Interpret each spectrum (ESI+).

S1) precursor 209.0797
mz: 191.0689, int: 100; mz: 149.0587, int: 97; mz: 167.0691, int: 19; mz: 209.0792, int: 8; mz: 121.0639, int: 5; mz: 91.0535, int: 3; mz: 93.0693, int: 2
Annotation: Composition C11H13O4+; not identified further. Retention 190 s.
Peak formulas, by exact mass: 209.0792 C11H13O4+ (precursor); 191.0689 C11H11O3+ loss of H2O; 167.0691 C9H11O3+ loss of C2H2O; 149.0587 C9H9O2+ loss of C2H4O2; 121.0639 C8H9O+ loss of C3H4O3

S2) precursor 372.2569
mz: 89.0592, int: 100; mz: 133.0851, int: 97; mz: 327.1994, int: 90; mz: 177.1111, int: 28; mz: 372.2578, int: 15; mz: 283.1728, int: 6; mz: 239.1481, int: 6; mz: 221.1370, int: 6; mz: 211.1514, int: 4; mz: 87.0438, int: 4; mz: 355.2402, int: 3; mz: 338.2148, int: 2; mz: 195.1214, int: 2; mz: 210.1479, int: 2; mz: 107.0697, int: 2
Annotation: Likely formula C16H34O8 ([M+NH4]+, ion C16H38NO8+). Retention 186 s.
Peak formulas, by exact mass: 372.2578 C16H38NO8+ (precursor); 327.1994 C14H31O8+ loss of C2H7N; 283.1728 C12H27O7+ loss of C4H11NO; 239.1481 C10H23O6+ loss of C6H15NO2; 177.1111 C8H17O4+ loss of C8H21NO4; 133.0851 C6H13O3+; 89.0592 C4H9O2+; 87.0438 C4H7O2+
Ranked candidates for C16H34O8 [M+NH4]+: CCOCCOCCOCCOCCOCCOCCOCCO, p=0.20; not listed, p=0.80

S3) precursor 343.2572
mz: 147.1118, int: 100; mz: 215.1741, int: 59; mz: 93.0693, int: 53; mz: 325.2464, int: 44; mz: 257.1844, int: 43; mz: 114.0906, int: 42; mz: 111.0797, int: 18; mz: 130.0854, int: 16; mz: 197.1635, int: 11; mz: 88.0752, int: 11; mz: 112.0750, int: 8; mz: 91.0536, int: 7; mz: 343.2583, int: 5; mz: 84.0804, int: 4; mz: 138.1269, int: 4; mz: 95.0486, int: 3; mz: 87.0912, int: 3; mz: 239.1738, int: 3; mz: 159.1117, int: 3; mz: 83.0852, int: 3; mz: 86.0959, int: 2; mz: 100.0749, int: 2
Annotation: Likely formula C18H34N2O4 ([M+H]+, ion C18H35N2O4+). Retention 193 s.
Peak formulas, by exact mass: 343.2583 C18H35N2O4+ (precursor); 325.2464 C18H33N2O3+ loss of H2O; 257.1844 C13H25N2O3+ loss of C5H10O; 215.1741 C11H23N2O2+ loss of C7H12O2; 197.1635 C11H21N2O+ loss of C7H14O3; 147.1118 C6H15N2O2+ loss of C12H20O2; 130.0854 C6H12NO2+; 114.0906 C6H12NO+; 112.0750 C6H10NO+; 111.0797 C7H11O+; 93.0693 C7H9+; 91.0536 C7H7+; 88.0752 C4H10NO+; 84.0804 C5H10N+

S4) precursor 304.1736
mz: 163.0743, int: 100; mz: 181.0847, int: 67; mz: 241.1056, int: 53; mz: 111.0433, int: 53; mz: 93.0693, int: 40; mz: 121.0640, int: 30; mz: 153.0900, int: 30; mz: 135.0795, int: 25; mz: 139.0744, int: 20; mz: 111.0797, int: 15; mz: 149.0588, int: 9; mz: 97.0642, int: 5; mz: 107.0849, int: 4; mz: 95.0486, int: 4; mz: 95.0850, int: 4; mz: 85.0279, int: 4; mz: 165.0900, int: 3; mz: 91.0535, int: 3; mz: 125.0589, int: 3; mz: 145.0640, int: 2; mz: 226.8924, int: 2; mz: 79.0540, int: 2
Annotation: Likely formula C14H22O6 ([M+NH4]+, ion C14H26NO6+). Retention 195 s.
Peak formulas, by exact mass: 241.1056 C12H17O5+ loss of C2H9NO; 163.0743 C10H11O2+ loss of C4H15NO4; 153.0900 C9H13O2+ loss of C5H13NO4; 149.0588 C9H9O2+ loss of C5H17NO4; 139.0744 C8H11O2+ loss of C6H15NO4; 135.0795 C9H11O+ loss of C5H15NO5; 121.0640 C8H9O+ loss of C6H17NO5; 111.0797 C7H11O+ loss of C7H15NO5; 111.0433 C6H7O2+ loss of C8H19NO4; 107.0849 C8H11+ loss of C6H15NO6; 97.0642 C6H9O+; 95.0486 C6H7O+; 93.0693 C7H9+

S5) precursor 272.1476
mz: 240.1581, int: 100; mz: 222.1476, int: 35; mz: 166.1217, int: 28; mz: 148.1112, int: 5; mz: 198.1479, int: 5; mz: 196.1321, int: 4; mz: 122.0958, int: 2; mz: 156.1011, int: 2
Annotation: Formula only (level 4): ion C13H22NO5+; adduct uncertain. Retention 189 s.
Peak formulas, by exact mass: 198.1479 C11H20NO2+ loss of C2H2O3; 166.1217 C10H16NO+ loss of C3H6O4; 148.1112 C10H14N+ loss of C3H8O5

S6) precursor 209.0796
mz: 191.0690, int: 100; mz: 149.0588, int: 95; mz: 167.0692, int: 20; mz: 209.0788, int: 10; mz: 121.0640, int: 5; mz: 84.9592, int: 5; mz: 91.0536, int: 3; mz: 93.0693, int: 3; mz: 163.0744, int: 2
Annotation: Composition C11H13O4+; not identified further. Retention 196 s.
Peak formulas, by exact mass: 209.0788 C11H13O4+ (precursor); 191.0690 C11H11O3+ loss of H2O; 167.0692 C9H11O3+ loss of C2H2O; 149.0588 C9H9O2+ loss of C2H4O2; 121.0640 C8H9O+ loss of C3H4O3

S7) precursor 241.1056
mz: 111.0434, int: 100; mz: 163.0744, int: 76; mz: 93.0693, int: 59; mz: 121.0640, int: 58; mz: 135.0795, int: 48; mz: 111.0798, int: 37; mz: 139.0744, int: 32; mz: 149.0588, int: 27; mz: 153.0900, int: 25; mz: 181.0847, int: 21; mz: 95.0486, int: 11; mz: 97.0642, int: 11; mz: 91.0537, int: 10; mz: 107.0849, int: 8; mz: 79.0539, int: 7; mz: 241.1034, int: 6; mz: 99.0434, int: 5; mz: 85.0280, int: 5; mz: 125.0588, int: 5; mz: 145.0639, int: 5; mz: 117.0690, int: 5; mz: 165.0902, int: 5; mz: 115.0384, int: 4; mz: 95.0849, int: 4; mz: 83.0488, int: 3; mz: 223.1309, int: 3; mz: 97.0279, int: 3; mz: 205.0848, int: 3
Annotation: Composition C12H17O5+; not identified further. Retention 194 s.
Peak formulas, by exact mass: 241.1034 C12H17O5+ (precursor); 181.0847 C10H13O3+ loss of C2H4O2; 165.0902 C10H13O2+ loss of C2H4O3; 163.0744 C10H11O2+ loss of C2H6O3; 153.0900 C9H13O2+ loss of C3H4O3; 149.0588 C9H9O2+ loss of C3H8O3; 145.0639 C10H9O+ loss of C2H8O4; 139.0744 C8H11O2+ loss of C4H6O3; 135.0795 C9H11O+ loss of C3H6O4; 125.0588 C7H9O2+ loss of C5H8O3; 121.0640 C8H9O+ loss of C4H8O4; 117.0690 C9H9+ loss of C3H8O5; 115.0384 C5H7O3+ loss of C7H10O2; 111.0798 C7H11O+ loss of C5H6O4; 111.0434 C6H7O2+ loss of C6H10O3; 107.0849 C8H11+ loss of C4H6O5; 99.0434 C5H7O2+ loss of C7H10O3; 97.0642 C6H9O+ loss of C6H8O4; 95.0486 C6H7O+ loss of C6H10O4; 93.0693 C7H9+ loss of C5H8O5; 91.0537 C7H7+ loss of C5H10O5; 85.0280 C4H5O2+ loss of C8H12O3; 79.0539 C6H7+ loss of C6H10O5

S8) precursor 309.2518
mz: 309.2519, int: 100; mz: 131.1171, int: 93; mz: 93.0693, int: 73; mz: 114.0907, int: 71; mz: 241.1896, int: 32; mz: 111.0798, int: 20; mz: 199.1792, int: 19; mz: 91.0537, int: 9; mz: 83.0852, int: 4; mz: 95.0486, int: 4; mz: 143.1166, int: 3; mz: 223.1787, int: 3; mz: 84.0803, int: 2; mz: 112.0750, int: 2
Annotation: Composition C18H33N2O2+; not identified further. Retention 193 s.
Peak formulas, by exact mass: 309.2519 C18H33N2O2+ (precursor); 241.1896 C13H25N2O2+ loss of C5H8; 199.1792 C11H23N2O+ loss of C7H10O; 131.1171 C6H15N2O+ loss of C12H18O; 114.0907 C6H12NO+ loss of C12H21NO; 111.0798 C7H11O+ loss of C11H22N2O; 93.0693 C7H9+; 91.0537 C7H7+; 83.0852 C6H11+

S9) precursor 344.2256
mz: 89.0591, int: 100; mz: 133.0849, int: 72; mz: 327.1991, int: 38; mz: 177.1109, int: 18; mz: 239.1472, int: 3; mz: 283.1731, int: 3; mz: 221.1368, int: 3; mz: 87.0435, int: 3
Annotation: Best structure, with high confidence: heptaethylene glycol, OCCOCCOCCOCCOCCOCCOCCO (C14H30O8, [M+NH4]+). Class: Organooxygen compounds. Retention 184 s.
Peak formulas, by exact mass: 327.1991 C14H31O8+ loss of NH3; 177.1109 C8H17O4+ from *CCOCCOCCOCCO; 133.0849 C6H13O3+ from *CCOCCOCCO; 89.0591 C4H9O2+ from *CCOCCO
Ranked candidates for C14H30O8 [M+NH4]+: heptaethylene glycol, OCCOCCOCCOCCOCCOCCOCCO, p=0.96; not listed, p=0.04

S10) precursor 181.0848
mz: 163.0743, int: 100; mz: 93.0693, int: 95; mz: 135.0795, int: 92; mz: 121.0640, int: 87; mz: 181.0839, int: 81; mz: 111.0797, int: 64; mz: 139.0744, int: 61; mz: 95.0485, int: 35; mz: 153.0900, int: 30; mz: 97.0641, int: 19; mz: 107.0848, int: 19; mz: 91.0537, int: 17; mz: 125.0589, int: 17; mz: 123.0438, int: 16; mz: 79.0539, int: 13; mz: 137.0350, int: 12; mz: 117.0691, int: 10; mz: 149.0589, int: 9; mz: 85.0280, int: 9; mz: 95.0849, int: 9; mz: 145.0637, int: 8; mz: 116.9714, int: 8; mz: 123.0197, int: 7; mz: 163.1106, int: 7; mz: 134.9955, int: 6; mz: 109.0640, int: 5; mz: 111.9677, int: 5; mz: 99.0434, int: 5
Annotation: Composition C10H13O3+; not identified further. Retention 197 s.
Peak formulas, by exact mass: 181.0839 C10H13O3+ (precursor); 163.0743 C10H11O2+ loss of H2O; 153.0900 C9H13O2+ loss of CO; 149.0589 C9H9O2+ loss of CH4O; 145.0637 C10H9O+ loss of 2 H2O; 139.0744 C8H11O2+ loss of C2H2O; 135.0795 C9H11O+ loss of CH2O2; 125.0589 C7H9O2+ loss of C3H4O; 123.0438 C7H7O2+ loss of C3H6O; 121.0640 C8H9O+ loss of C2H4O2; 117.0691 C9H9+ loss of CH2O2 + H2O; 111.0797 C7H11O+ loss of C3H2O2; 109.0640 C7H9O+ loss of C3H4O2; 107.0848 C8H11+ loss of C2H2O3; 99.0434 C5H7O2+ loss of C5H6O; 97.0641 C6H9O+ loss of C4H4O2; 95.0849 C7H11+ loss of C3H2O3; 95.0485 C6H7O+ loss of C4H6O2; 93.0693 C7H9+ loss of C3H4O3; 91.0537 C7H7+ loss of C3H6O3; 85.0280 C4H5O2+ loss of C6H8O; 79.0539 C6H7+ loss of C4H6O3

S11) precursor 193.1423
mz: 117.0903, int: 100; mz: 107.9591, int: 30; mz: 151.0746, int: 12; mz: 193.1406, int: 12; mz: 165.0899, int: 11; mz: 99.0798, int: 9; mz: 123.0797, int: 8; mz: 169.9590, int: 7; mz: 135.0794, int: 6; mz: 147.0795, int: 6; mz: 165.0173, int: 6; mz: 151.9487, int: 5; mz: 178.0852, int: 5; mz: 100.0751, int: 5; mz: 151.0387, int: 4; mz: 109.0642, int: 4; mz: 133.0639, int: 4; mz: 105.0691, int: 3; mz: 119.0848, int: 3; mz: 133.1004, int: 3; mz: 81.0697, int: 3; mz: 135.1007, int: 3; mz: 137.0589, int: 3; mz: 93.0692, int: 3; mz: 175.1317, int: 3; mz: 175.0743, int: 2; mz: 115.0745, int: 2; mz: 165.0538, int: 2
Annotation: Likely formula C9H20O4 ([M+H]+, ion C9H21O4+). Retention 190 s.
Peak formulas, by exact mass: 193.1406 C9H21O4+ (precursor); 123.0797 C8H11O+ loss of CH10O3; 117.0903 C6H13O2+ loss of C3H8O2; 99.0798 C6H11O+ loss of C3H10O3

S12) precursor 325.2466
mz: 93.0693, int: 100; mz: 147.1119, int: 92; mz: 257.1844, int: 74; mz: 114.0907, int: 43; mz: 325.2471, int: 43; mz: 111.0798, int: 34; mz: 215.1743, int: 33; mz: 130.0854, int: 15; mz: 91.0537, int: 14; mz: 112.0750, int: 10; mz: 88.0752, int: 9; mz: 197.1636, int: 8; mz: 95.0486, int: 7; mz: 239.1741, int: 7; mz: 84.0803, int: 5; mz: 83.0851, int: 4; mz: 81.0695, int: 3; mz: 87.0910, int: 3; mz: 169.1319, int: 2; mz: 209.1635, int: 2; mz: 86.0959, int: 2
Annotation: Composition C18H33N2O3+; not identified further. Retention 192 s.
Peak formulas, by exact mass: 325.2471 C18H33N2O3+ (precursor); 257.1844 C13H25N2O3+ loss of C5H8; 239.1741 C13H23N2O2+ loss of C5H10O; 215.1743 C11H23N2O2+ loss of C7H10O; 197.1636 C11H21N2O+ loss of C7H12O2; 147.1119 C6H15N2O2+ loss of C12H18O; 130.0854 C6H12NO2+ loss of C12H21NO; 114.0907 C6H12NO+; 112.0750 C6H10NO+; 111.0798 C7H11O+; 95.0486 C6H7O+; 93.0693 C7H9+; 91.0537 C7H7+; 88.0752 C4H10NO+; 84.0803 C5H10N+

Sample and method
Source given for the study: environmental samples
Mass spectrometer: Q Exactive
Bloom: 1
Material: sea spray aerosol
Setting: BEAST 2018 mesocosm experiment
Data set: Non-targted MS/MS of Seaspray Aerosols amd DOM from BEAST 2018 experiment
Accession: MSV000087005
